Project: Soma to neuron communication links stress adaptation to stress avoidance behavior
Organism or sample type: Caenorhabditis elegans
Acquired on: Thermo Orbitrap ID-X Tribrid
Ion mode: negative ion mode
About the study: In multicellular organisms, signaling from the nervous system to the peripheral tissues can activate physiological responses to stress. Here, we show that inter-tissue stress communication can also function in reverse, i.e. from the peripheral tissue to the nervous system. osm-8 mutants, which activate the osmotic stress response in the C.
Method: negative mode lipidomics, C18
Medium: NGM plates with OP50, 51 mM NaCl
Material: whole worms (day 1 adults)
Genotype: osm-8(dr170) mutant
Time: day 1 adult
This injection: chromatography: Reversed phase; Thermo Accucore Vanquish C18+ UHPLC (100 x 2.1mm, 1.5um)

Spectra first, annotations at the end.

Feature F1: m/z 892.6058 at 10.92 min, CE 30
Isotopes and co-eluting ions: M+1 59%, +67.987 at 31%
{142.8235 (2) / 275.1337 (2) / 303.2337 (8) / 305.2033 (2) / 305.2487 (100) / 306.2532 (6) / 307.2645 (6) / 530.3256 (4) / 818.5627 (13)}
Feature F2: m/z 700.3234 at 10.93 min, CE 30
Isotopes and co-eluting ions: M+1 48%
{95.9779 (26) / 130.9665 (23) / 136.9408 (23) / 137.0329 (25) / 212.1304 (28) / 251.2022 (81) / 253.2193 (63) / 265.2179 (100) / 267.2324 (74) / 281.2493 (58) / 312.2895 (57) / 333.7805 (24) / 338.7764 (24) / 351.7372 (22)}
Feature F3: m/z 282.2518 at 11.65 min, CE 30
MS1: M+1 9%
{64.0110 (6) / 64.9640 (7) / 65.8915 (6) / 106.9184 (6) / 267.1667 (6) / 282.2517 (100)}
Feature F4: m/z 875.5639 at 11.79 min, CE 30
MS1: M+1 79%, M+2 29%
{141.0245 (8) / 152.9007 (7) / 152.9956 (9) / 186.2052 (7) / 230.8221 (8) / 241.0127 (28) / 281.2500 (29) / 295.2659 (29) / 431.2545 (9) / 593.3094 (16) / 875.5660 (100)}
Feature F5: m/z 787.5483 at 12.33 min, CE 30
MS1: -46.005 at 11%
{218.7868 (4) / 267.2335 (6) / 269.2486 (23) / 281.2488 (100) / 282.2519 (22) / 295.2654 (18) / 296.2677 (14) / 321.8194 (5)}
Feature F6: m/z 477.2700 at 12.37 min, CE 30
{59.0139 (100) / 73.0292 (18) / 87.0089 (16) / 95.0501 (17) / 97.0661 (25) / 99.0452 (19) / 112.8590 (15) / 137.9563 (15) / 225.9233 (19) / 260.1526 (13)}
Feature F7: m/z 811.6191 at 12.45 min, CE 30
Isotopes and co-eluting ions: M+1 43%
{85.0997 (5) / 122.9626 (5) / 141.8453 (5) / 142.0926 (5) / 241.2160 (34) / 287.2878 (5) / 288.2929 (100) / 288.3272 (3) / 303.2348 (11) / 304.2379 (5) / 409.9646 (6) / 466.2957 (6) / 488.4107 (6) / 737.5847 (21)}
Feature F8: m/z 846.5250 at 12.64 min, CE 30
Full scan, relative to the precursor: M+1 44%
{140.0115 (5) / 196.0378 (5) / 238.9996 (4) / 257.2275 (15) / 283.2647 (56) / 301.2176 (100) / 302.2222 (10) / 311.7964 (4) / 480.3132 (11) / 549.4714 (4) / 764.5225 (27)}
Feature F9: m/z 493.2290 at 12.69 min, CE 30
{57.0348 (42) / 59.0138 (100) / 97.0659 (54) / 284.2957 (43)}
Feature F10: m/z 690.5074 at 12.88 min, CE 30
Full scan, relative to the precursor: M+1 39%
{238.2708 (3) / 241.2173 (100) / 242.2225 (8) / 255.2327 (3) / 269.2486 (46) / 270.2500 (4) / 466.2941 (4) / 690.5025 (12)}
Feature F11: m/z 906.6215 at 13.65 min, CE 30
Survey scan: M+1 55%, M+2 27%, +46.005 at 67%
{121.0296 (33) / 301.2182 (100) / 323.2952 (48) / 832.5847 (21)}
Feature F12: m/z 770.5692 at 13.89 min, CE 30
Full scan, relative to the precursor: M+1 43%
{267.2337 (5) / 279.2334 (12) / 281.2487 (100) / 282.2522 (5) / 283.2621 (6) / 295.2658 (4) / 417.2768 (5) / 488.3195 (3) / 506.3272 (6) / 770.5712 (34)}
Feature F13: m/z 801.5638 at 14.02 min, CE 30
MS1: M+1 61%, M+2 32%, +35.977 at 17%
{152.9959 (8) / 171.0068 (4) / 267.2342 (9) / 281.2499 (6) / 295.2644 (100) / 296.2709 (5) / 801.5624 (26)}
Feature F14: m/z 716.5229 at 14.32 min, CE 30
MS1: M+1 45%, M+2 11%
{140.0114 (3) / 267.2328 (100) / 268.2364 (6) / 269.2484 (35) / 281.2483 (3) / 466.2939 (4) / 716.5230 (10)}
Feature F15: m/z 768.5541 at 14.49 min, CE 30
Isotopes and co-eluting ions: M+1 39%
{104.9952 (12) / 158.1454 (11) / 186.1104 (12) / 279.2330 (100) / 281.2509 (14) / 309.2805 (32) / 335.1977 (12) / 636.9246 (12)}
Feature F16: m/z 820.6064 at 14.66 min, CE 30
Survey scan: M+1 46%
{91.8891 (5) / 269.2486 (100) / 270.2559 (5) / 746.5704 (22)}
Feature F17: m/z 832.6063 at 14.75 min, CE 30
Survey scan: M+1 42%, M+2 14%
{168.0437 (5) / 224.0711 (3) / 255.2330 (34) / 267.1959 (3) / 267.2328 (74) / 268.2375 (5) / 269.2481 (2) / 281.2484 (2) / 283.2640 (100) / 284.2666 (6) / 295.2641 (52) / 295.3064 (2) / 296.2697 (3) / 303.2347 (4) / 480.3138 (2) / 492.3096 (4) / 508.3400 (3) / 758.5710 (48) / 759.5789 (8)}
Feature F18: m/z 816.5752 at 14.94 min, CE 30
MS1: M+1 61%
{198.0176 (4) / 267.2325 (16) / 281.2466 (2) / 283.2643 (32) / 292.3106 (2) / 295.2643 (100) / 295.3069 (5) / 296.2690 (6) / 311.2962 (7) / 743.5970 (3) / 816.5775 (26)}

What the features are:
F1 (892.6058): C50H87NO10P-; most likely C48H84NO8P as [M+CH3COO]-. No structure assigned. Class: Glycerophospholipids. Confidence 0.97.
Fragment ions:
- 530.3256: C27H49NO7P-
- 307.2645: C20H35O2-
- 305.2487: C20H33O2-
- 303.2337: C20H31O2-
F2 (700.3234): No confident match or formula.
F3 (282.2518): Not annotated.
F4 (875.5639): phosphatidylinositol; PI 18:1_19:1; C46H85O13P; [M-H]-.
Fragment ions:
- 875.5660: C46H84O13P- precursor
- 593.3094: C28H50O11P-
- 241.0127: C6H10O8P-
- 152.9956: C3H6O5P-
F5 (787.5483): The ion is C43H80O10P-. Class: Glycerophospholipids. Confidence 0.94.
Fragment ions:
- 281.2488: C18H33O2-
- 269.2486: C17H33O2-
- 267.2335: C17H31O2-
F6 (477.2700): The ion is C23H41O10-. This ion alone may not settle the call.
Fragment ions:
- 99.0452: C5H7O2-
- 97.0661: C6H9O-
- 95.0501: C6H7O-
- 87.0089: C3H3O3-
- 73.0292: C3H5O2-
- 59.0139: C2H3O2-
F7 (811.6191): Not annotated.
F8 (846.5250): Not annotated.
F9 (493.2290): The ion is C22H37O12-. This ion alone may not settle the call. Confidence 0.93.
Fragment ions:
- 97.0659: C6H9O-
- 59.0138: C2H3O2-
- 57.0348: C3H5O-
F10 (690.5074): The ion is C37H73NO8P-.
Fragment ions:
- 690.5025: C37H73NO8P- precursor
- 269.2486: C17H33O2-
- 241.2173: C15H29O2-
F11 (906.6215): The ion is C51H89NO10P-. Confidence 0.99.
Fragment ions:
- 832.5847: C48H83NO8P- (loss of C3H6O2)
- 323.2952: C21H39O2-
- 301.2182: C20H29O2-
- 121.0296: C7H5O2-
F12 (770.5692): C43H81NO8P-; most likely C43H82NO8P as [M-H]-. No structure assigned. Confidence 0.97.
Fragment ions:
- 770.5712: C43H81NO8P- precursor
- 417.2768: C22H42O5P-
- 281.2487: C18H33O2-
- 279.2334: C18H31O2-
- 267.2337: C17H31O2-
Possible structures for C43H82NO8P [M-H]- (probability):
- PE-NMe2(18:1(11Z)/18:1(9Z)), CCCCCCC=CCCCCCCCCCC(=O)OCC(COP(=O)(O)OCCN(C)C)OC(=O)CCCCCCCC=CCCCCCCCC 14%
- not listed 86%
F13 (801.5638): Level 3: PG 19:1_19:1 | C44H83O10P | [M-H]-. Chain lengths come from the fragments; sn-positions and double-bond positions are open.
Fragment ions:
- 801.5624: C44H82O10P- precursor
- 295.2644: C19H35O2-
- 152.9959: C3H6O5P-
F14 (716.5229): phosphatidylethanolamine; PE 17:0_17:1; C39H76NO8P; [M-H]-.
Fragment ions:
- 716.5230: C39H75NO8P- precursor
- 269.2484: C17H33O2-
- 267.2328: C17H31O2-
F15 (768.5541): C43H79NO8P-; most likely C43H80NO8P as [M-H]-. No structure assigned.
Fragment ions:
- 309.2805: C20H37O2-
- 279.2330: C18H31O2-
F16 (820.6064): The ion is C44H87NO10P-. Class: Glycerophospholipids.
Fragment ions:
- 746.5704: C41H81NO8P- (loss of C3H6O2)
- 269.2486: C17H33O2-
F17 (832.6063): Lipid: PC 35:1 (C43H84NO8P, [M+CH3COO]-). Sum composition; the individual chains are not resolved.
Fragment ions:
- 758.5710: C42H81NO8P- (loss of C3H6O2)
- 492.3096: C24H47NO7P-
- 295.2641: C19H35O2-
- 283.2640: C18H35O2-
- 267.2328: C17H31O2-
- 255.2330: C16H31O2-
- 168.0437: C4H11NO4P-
F18 (816.5752): Best ion formula, uncertain: C44H83NO10P-.
Fragment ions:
- 816.5775: C44H83NO10P- precursor
- 311.2962: C20H39O2-
- 295.2643: C19H35O2-
- 283.2643: C18H35O2-
- 267.2325: C17H31O2-
- 198.0176: C4H9NO6P-
